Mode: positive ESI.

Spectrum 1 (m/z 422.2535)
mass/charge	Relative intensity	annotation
71.0857	2	C5H11+
81.0697	1	C6H9+
99.0805	2	C6H11O+
136.0755	1	C8H10NO+
150.0917	2	C9H12NO+
166.0866	1	C9H12NO2+
182.0812	6	C9H12NO3+
196.0969	12	C10H14NO3+
232.1326	1	C14H18NO2+
234.1479	2
358.2365	1
360.2521	1
376.2486	5	C22H34NO4+ loss of CH2O2
390.1705	1
392.2433	3	C22H34NO5+ loss of CH2O
404.2428	6	C23H34NO5+ loss of H2O
413.2805	1
422.2536	100	C23H36NO6+ (precursor)
Annotation: Ion formula C23H36NO6+; adduct and structure open. Estimated probability 0.98. Observed at 610 s. CE 32.

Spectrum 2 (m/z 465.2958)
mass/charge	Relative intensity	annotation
71.0857	3	C5H11+
84.0444	3	C4H6NO+
99.0806	4	C6H11O+
130.0499	5	C5H8NO3+
145.1016	2	C11H13+
159.1168	4	C12H15+
169.1013	4	C13H13+
185.1339	3
187.1116	5	C13H15O+
205.1224	4	C13H17O2+
222.1481	2	C13H20NO2+
236.1644	2	C14H22NO2+
301.2162	5	C20H29O2+
336.2528	11	C20H34NO3+
419.2899	3	C24H39N2O4+ loss of CH2O2
447.2890	2
448.2706	2	C25H38NO6+ loss of NH3
465.2982	100	C25H41N2O6+ (precursor)
Annotation: Tentative composition C25H41N2O6+. Estimated probability 0.81. Observed at 618 s. CE 32.

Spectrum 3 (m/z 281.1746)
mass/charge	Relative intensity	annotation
71.0854	8	C5H11+
95.0862	6	C7H11+
99.0800	8	C6H11O+
105.0701	6	C8H9+
121.0653	9	C8H9O+
147.0808	9	C10H11O+
155.0857	6
161.0972	7	C11H13O+
169.1005	6	C13H13+
175.1133	7
181.1019	7	C14H13+
183.1175	6	C14H15+ loss of C2H10O4
201.1254	6
217.1588	9	C15H21O+ loss of CH2O2 + H2O
235.1678	14
245.1537	19	C16H21O2+ loss of 2 H2O
263.1646	100	C16H23O3+ loss of H2O
266.9285	7
Annotation: Ion formula C16H25O4+; adduct and structure open. Estimated probability 1.00. Observed at 633 s. CE 32.

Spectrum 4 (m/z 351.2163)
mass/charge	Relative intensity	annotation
69.0703	10	C5H9+
81.0701	8	C6H9+
143.0854	6	C11H11+
157.1006	8	C12H13+
167.0851	9	C13H11+
171.1178	6	C13H15+
181.1001	9
185.0969	19	C13H13O+
199.1131	9
201.1269	14	C14H17O+
213.1274	10
217.1237	13
231.1371	13
279.1749	13	C20H23O+ loss of H8O4
297.1848	41	C20H25O2+ loss of 3 H2O
315.1953	100	C20H27O3+ loss of 2 H2O
333.2061	56	C20H29O4+ loss of H2O
351.2183	8	C20H31O5+ (precursor)
Annotation: C20H31O5+; most likely C20H30O5 as [M+H]+. No structure assigned. Estimated probability 0.72. Observed at 623 s. CE 32.

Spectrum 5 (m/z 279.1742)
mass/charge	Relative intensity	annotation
149.0238	3
155.0861	4	C12H11+
167.0855	5	C13H11+
169.1011	3	C13H13+
181.1011	6	C14H13+ loss of C6H10O
183.1171	2	C14H15+ loss of C6H8O
193.1017	3	C15H13+ loss of C5H10O
195.1173	8	C15H15+ loss of C5H8O
205.1015	5	C16H13+ loss of C4H10O
209.0947	3
219.1176	5	C17H15+ loss of C3H8O
221.1330	4	C17H17+ loss of C3H6O
223.1105	6
235.1503	2
237.1262	4
237.1651	4
261.1634	16	C20H21+ loss of H2O
279.1744	100	C20H23O+ (precursor)
Annotation: Ion formula C20H23O+; adduct and structure open. Estimated probability 0.97. Observed at 622 s. CE 32.

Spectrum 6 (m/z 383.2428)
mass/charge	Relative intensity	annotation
81.0702	8	C6H9+
83.0856	12	C6H11+
93.0702	21	C7H9+
111.0805	16	C7H11O+
169.1013	11	C13H13+
185.0965	12	C13H13O+
199.1117	9	C14H15O+
201.1272	11	C14H17O+
205.1265	14
213.1285	9
217.1232	11
231.1382	12
279.1732	12
297.1850	36	C20H25O2+ loss of CH10O4
315.1951	100	C20H27O3+ loss of CH8O3
333.2060	59	C20H29O4+ loss of CH6O2
347.2286	9
351.2166	9	C20H31O5+ loss of CH4O
Annotation: Tentative composition C21H35O6+. Estimated probability 0.81. Observed at 620 s. CE 32.

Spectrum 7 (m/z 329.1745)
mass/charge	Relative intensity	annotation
129.0701	6	C10H9+
133.0643	7	C9H9O+
155.0861	7	C12H11+
173.0960	10	C12H13O+
185.0960	15	C13H13O+
187.1109	6
197.0963	7	C14H13O+
199.1113	8	C14H15O+
209.0955	8	C15H13O+
215.1068	15	C14H15O2+
227.1067	18	C15H15O2+
231.1030	8
233.1311	10
245.1155	7
275.1421	9
293.1534	19	C20H21O2+ loss of 2 H2O
311.1637	36	C20H23O3+ loss of H2O
329.1743	100	C20H25O4+ (precursor)
Annotation: Ion formula C20H25O4+; adduct and structure open. Estimated probability 1.00. Observed at 608 s. CE 32.

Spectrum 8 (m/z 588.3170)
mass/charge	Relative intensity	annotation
84.0448	4	C4H6NO+
84.0806	4	C5H10N+
110.0710	7
119.0493	3	C8H7O+
121.0648	6	C8H9O+
129.1031	3
136.0762	4	C8H10NO+
139.1123	5	C9H15O+
368.2225	4	C23H30NO3+
388.2122	7	C22H30NO5+
414.2263	7	C21H34O8+•
438.3006	15	C28H40NO3+
484.3063	63	C29H42NO5+
498.3204	8	C30H44NO5+ loss of C2H2O4
526.3159	32	C31H44NO6+ loss of CH2O3
544.3214	5
570.3082	3	C32H44NO8+ loss of H2O
588.3174	100	C32H46NO9+ (precursor)
Annotation: Level 4: C32H46NO9+. Observed at 619 s. CE 32.

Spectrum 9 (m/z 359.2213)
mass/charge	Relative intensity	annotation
81.0700	8	C6H9+
93.0700	6	C7H9+
95.0856	11	C7H11+
99.0805	10	C6H11O+
119.0857	7	C9H11+
145.0650	5	C10H9O+
171.0788	9
185.0947	7
187.1114	6	C13H15O+
211.1100	5
213.1273	8	C15H17O+
231.1382	19	C15H19O2+
257.1531	6	C17H21O2+
299.2080	8
313.2163	13	C21H29O2+ loss of CH2O2
323.2006	25	C22H27O2+ loss of 2 H2O
341.2113	100	C22H29O3+ loss of H2O
359.2220	86	C22H31O4+ (precursor)
Annotation: Ion formula C22H31O4+; adduct and structure open. Estimated probability 1.00. Observed at 608 s. CE 32.

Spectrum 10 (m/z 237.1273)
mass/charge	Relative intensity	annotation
73.0469	6
91.0571	3
107.0526	4
155.0854	4	C12H11+ loss of C5H6O
167.0859	9	C13H11+ loss of C4H6O
180.0941	4
181.1012	15	C14H13+ loss of C3H4O
193.1014	6	C15H13+ loss of C2H4O
194.1088	3
195.0810	4	C14H11O+ loss of C3H6
195.1169	38	C15H15+ loss of C2H2O
204.0952	4
207.0698	7
209.0946	4
209.1330	11	C16H17+ loss of CO
219.1169	15	C17H15+ loss of H2O
223.0641	35
237.1276	100	C17H17O+ (precursor)
Annotation: Ion formula C17H17O+; adduct and structure open. Estimated probability 0.93. Observed at 625 s. CE 32.

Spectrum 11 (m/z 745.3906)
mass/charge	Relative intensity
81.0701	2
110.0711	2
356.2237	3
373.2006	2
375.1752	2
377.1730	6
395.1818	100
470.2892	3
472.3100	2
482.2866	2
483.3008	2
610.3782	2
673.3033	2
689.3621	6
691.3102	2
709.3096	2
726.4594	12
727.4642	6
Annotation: No confident match or formula. Observed at 624 s. CE 32.

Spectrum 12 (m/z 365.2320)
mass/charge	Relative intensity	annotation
81.0700	18	C6H9+
85.0647	16	C5H9O+
93.0700	22	C7H9+
95.0858	16	C7H11+
131.0863	16	C10H11+
145.1015	16	C11H13+
159.1174	16	C12H15+
169.1010	14	C13H13+
187.1118	15	C13H15O+
189.0911	19	C12H13O2+
213.1278	23
231.1364	16
279.1754	30	C20H23O+ loss of CH10O4
297.1847	79	C20H25O2+ loss of CH8O3
315.1962	100	C20H27O3+ loss of CH6O2
329.2107	15	C21H29O3+ loss of 2 H2O
333.2056	26	C20H29O4+ loss of CH4O
347.2220	15	C21H31O4+ loss of H2O
Annotation: Ion formula C21H33O5+; adduct and structure open. Estimated probability 0.99. Observed at 622 s. CE 32.

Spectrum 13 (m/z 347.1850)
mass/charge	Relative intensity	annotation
143.0863	9	C11H11+
167.0848	8	C13H11+
173.0961	13	C12H13O+
185.0962	18	C13H13O+
187.1112	10	C13H15O+
197.0954	8	C14H13O+
199.1119	12	C14H15O+
209.0966	9
215.1062	17	C14H15O2+
227.1065	19	C15H15O2+
231.1029	11
233.1335	12	C18H17+
275.1419	12
283.1703	13	C19H23O2+ loss of CH2O2 + H2O
293.1533	25	C20H21O2+ loss of 3 H2O
311.1642	47	C20H23O3+ loss of 2 H2O
329.1746	100	C20H25O4+ loss of H2O
347.1849	64	C20H27O5+ (precursor)
Annotation: Ion formula C20H27O5+; adduct and structure open. Estimated probability 1.00. Observed at 608 s. CE 32.

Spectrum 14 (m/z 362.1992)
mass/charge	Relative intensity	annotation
67.0548	5	C5H7+
76.0215	5	C2H6NS+
81.0701	14	C6H9+
84.0811	5	C5H10N+
93.0702	9	C7H9+
95.0855	15	C7H11+
107.0857	9	C8H11+
109.1013	10	C8H13+
119.0867	6
121.1011	16	C9H13+
122.0270	100	C3H8NO2S+
135.0800	5	C9H11O+
161.1332	8	C12H17+
163.1485	30	C12H19+
177.1636	20	C13H21+
187.1496	13
205.1595	14	C14H21O+
223.1694	23	C14H23O2+
Annotation: C17H32NO5S+; most likely C17H31NO5S as [M+H]+. No structure assigned. Likely class: Carboxylic acids and derivatives. Estimated probability 0.98. Observed at 627 s. CE 32.

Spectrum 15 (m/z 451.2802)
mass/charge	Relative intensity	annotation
71.0855	2	C5H11+
87.0555	3	C3H7N2O+
124.0395	3	C6H6NO2+
159.1168	3	C12H15+
236.1646	2	C14H22NO2+
301.2187	2
336.2537	5	C20H34NO3+
344.2587	2	C22H34NO2+
348.2531	2	C21H34NO3+
362.2675	3
370.2359	2	C20H34O6+•
388.2484	11	C23H34NO4+ loss of CH5NO2
405.2743	3	C23H37N2O4+ loss of CH2O2
406.2578	5	C23H36NO5+ loss of CH3NO
407.2894	3	C23H39N2O4+ loss of CO2
433.2747	3
434.2550	5	C24H36NO6+ loss of NH3
451.2807	100	C24H39N2O6+ (precursor)
Annotation: C24H39N2O6+; most likely C24H38N2O6 as [M+H]+. No structure assigned. Estimated probability 0.81. Observed at 609 s. CE 32.
Possible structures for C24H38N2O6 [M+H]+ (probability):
  CCCCCC(=O)C=CC1CCC(=O)C1CCCCCCC(=O)NC(CC(N)=O)C(=O)O (in silico) (14%)
  not listed (86%)

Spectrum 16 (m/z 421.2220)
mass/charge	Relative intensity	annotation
69.0700	28	C5H9+
81.0699	17	C6H9+
187.0760	17	C12H11O2+
225.1308	14
253.1227	25
265.1222	15
269.1140	15
271.1329	22	C17H19O3+
283.1328	63
321.1852	16	C22H25O2+
331.1711	10
339.1971	12
349.1801	48	C23H25O3+ loss of H8O4
367.1902	100	C23H27O4+ loss of 3 H2O
371.1517	20
385.2006	45	C23H29O5+ loss of 2 H2O
389.1607	41
403.2088	15
Annotation: Ion formula C23H33O7+; adduct and structure open. Estimated probability 0.93. Observed at 633 s. CE 32.

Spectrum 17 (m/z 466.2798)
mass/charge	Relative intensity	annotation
71.0857	3	C5H11+
99.0805	3	C6H11O+
145.1018	2	C11H13+
159.1169	3	C12H15+
169.1008	3	C13H13+
185.1331	1	C14H17+
187.1121	3	C13H15O+
203.1433	1	C14H19O+
205.1225	2	C13H17O2+
222.1492	1	C13H20NO2+
236.1639	2	C14H22NO2+
301.2156	2	C20H29O2+
318.2406	1
336.2535	4	C20H34NO3+
374.2693	1	C23H36NO3+ loss of C2H4O4
420.2748	7	C24H38NO5+ loss of CH2O2
448.2773	3
466.2818	100	C25H40NO7+ (precursor)
Annotation: C25H40NO7+; most likely C25H39NO7 as [M+H]+. No structure assigned. Estimated probability 0.83. Observed at 626 s. CE 32.

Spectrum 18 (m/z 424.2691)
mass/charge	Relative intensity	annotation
71.0857	2	C5H11+
99.0804	2	C6H11O+
159.1169	1	C12H15+
205.1223	1	C13H17O2+
222.1479	1
234.1474	1
236.1660	2
246.1479	2
264.1580	2
310.1662	1	C16H24NO5+
348.2524	1	C21H34NO3+ loss of C2H4O3
360.2532	5	C22H34NO3+ loss of CH2O2 + H2O
362.2691	1	C22H36NO3+ loss of CH2O3
376.2503	1
378.2638	12	C22H36NO4+ loss of CH2O2
394.2589	4	C22H36NO5+ loss of CH2O
406.2599	8	C23H36NO5+ loss of H2O
424.2700	100	C23H38NO6+ (precursor)
Annotation: Ion formula C23H38NO6+; adduct and structure open. Estimated probability 0.99. Observed at 619 s. CE 32.

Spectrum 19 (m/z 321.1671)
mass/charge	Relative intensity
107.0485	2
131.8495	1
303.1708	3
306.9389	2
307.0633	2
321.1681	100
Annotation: Not annotated. Observed at 631 s. CE 32.

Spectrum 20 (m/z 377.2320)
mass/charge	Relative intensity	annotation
81.0700	13	C6H9+
93.0703	8	C7H9+
95.0857	12	C7H11+
99.0805	14	C6H11O+
145.1021	8	C11H13+
147.0809	7	C10H11O+
171.0809	9	C12H11O+
171.1173	7	C13H15+
213.1276	10	C15H17O+
231.1382	22	C15H19O2+
243.1374	7	C16H19O2+
295.2094	8
299.2065	13
305.1893	12	C22H25O+ loss of H8O4
313.2173	19	C21H29O2+ loss of CH2O2 + H2O
323.2005	42	C22H27O2+ loss of 3 H2O
341.2110	100	C22H29O3+ loss of 2 H2O
359.2225	70	C22H31O4+ loss of H2O
Annotation: Ion formula C22H33O5+; adduct and structure open. Estimated probability 1.00. Observed at 608 s. CE 32.

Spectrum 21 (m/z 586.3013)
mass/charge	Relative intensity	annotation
107.0489	5	C7H7O+
110.0711	3
121.0651	4	C8H9O+
123.0441	5	C7H7O2+
134.0968	4	C9H12N+
136.0763	3	C8H10NO+
139.1121	10	C9H15O+
147.0443	3	C9H7O2+
248.1655	3	C15H22NO2+
366.2074	6	C23H28NO3+
386.1959	13	C22H28NO5+
412.2120	28	C24H30NO5+
436.2834	7	C28H38NO3+
482.2905	52	C29H40NO5+
496.3069	12	C30H42NO5+ loss of C2H2O4
524.3010	45	C31H42NO6+ loss of CH2O3
542.3170	6
586.3015	100	C32H44NO9+ (precursor)
Annotation: Precursor ion composition C32H44NO9+; no structure assigned. Observed at 630 s. CE 32.

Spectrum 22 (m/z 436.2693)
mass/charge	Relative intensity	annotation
71.0854	1	C5H11+
84.0814	1	C5H10N+
99.0811	1	C6H11O+
152.0705	4	C8H10NO2+
164.1069	2	C10H14NO+
166.0864	8	C9H12NO2+
196.0957	2
210.1129	5	C11H16NO3+
232.1270	1
234.1493	3	C14H20NO2+
278.1367	1
328.2286	1	C21H30NO2+
346.2351	2
374.2362	5
390.2624	4
392.2429	28	C22H34NO5+ loss of C2H4O
418.2558	4
436.2697	100	C24H38NO6+ (precursor)
Annotation: Ion formula C24H38NO6+; adduct and structure open. Estimated probability 0.94. Observed at 627 s. CE 32.

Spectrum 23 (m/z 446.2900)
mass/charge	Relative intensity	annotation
86.0966	1	C5H12N+
107.0490	1	C7H7O+
119.0493	1	C8H7O+
123.0446	1	C7H7O2+
169.1020	1	C13H13+
183.1172	1	C14H15+
198.1282	2	C14H16N+
216.1372	1
297.1861	1	C20H25O2+
313.2023	1	C17H29O5+
331.2147	1
332.2218	1	C20H30NO3+
382.2776	1
400.2845	11	C25H38NO3+ loss of CH2O2
428.2820	2
437.2675	2
437.7706	1
446.2907	100	C26H40NO5+ (precursor)
Annotation: Ion formula C26H40NO5+; adduct and structure open. Estimated probability 0.93. Observed at 611 s. CE 32.

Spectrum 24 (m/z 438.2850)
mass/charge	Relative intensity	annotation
71.0859	2	C5H11+
99.0811	2	C6H11O+
145.1014	1
159.1167	2	C12H15+
187.1120	1
205.1221	1	C13H17O2+
234.1492	4	C14H20NO2+
236.1654	3	C14H22NO2+
280.1539	2	C15H22NO4+
301.2167	1
330.2444	2
348.2537	8	C21H34NO3+ loss of C3H6O3
374.2690	3	C23H36NO3+ loss of CH2O2 + H2O
376.2527	5
392.2800	6	C23H38NO4+ loss of CH2O2
394.2589	30	C22H36NO5+ loss of C2H4O
420.2764	5	C24H38NO5+ loss of H2O
438.2861	100	C24H40NO6+ (precursor)
Annotation: Ion formula C24H40NO6+; adduct and structure open. Likely class: Carboxylic acids and derivatives. Estimated probability 0.98. Observed at 632 s. CE 32.

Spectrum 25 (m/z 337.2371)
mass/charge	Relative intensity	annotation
69.0702	47	C5H9+
81.0699	34	C6H9+
93.0697	25	C7H9+
95.0857	31	C7H11+
105.0701	23	C8H9+
107.0857	31	C8H11+
125.0963	33	C8H13O+
131.0860	25	C10H11+
145.1016	32	C11H13+
147.1166	20	C11H15+
159.1163	20	C12H15+
189.1279	20	C13H17O+
207.1368	20
247.1691	40	C16H23O2+ loss of C4H10O2
283.2054	19	C20H27O+ loss of 3 H2O
301.2161	100	C20H29O2+ loss of 2 H2O
319.2265	74	C20H31O3+ loss of H2O
337.2368	31	C20H33O4+ (precursor)
Annotation: Ion formula C20H33O4+; adduct and structure open. Estimated probability 1.00. Observed at 621 s. CE 32.

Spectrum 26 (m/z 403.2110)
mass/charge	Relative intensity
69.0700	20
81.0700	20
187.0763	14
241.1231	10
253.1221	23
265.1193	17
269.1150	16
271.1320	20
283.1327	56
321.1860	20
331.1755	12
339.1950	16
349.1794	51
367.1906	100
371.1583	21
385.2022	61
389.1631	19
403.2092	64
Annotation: Not annotated. Observed at 633 s. CE 32.

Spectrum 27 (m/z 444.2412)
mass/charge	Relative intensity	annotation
71.0858	1
81.0700	2
84.0814	1
99.0804	1
159.1175	2
202.0542	1
216.0684	2
284.1310	2
300.2307	2
318.2440	3
360.2519	1
362.2722	1
378.2620	4
380.2358	1
398.2364	22	C21H36NO4S+ loss of CH2O2
400.2185	1
408.2212	4	C22H34NO4S+ loss of 2 H2O
426.2309	100	C22H36NO5S+ loss of H2O
Annotation: Ion formula C22H38NO6S+; adduct and structure open. Estimated probability 0.96. Observed at 629 s. CE 32.

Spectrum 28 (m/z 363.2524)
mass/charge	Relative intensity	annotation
69.0703	29	C5H9+
81.0697	41	C6H9+
85.0647	22	C5H9O+
93.0699	23	C7H9+
95.0859	29	C7H11+
99.0807	26	C6H11O+
105.0698	21	C8H9+
111.0811	23	C7H11O+
119.0861	33	C9H11+
131.0854	45	C10H11+
145.1015	31	C11H13+
157.1024	24
171.1176	26	C13H15+
185.1313	22
233.1528	27
309.2218	38	C22H29O+ loss of 3 H2O
327.2317	100	C22H31O2+ loss of 2 H2O
345.2430	100	C22H33O3+ loss of H2O
Annotation: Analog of Alfaxalone (CC(=O)C1CCC2C3CCC4CC(O)CCC4(C)C3C(=O)CC12C); mass difference +30.0106, +CH2O. Likely C22H34O4, observed as [M+H]+. The formula is firmer than the structure. Observed at 630 s. CE 32.

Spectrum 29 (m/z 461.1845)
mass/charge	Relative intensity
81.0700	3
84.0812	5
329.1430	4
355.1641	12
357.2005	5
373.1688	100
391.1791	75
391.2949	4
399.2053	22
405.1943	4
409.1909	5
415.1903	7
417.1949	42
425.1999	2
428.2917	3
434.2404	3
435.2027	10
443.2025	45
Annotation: Unassigned. Observed at 610 s. CE 32.

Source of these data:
Sample origin: Homo sapiens
MS platform: Thermo Q Exactive HF-X Orbitrap
Preparation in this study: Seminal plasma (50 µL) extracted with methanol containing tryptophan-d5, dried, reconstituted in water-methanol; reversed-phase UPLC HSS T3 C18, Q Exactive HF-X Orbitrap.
Material: seminal plasma
Clinical group: low semen quality
Birth outcome: Not-live birth
Sample: chromatography: Reversed phase; Acquity UPLC HSS T3 C18 (100 x 2.1mm, 1.8um); seminal quality: LSQ
Project: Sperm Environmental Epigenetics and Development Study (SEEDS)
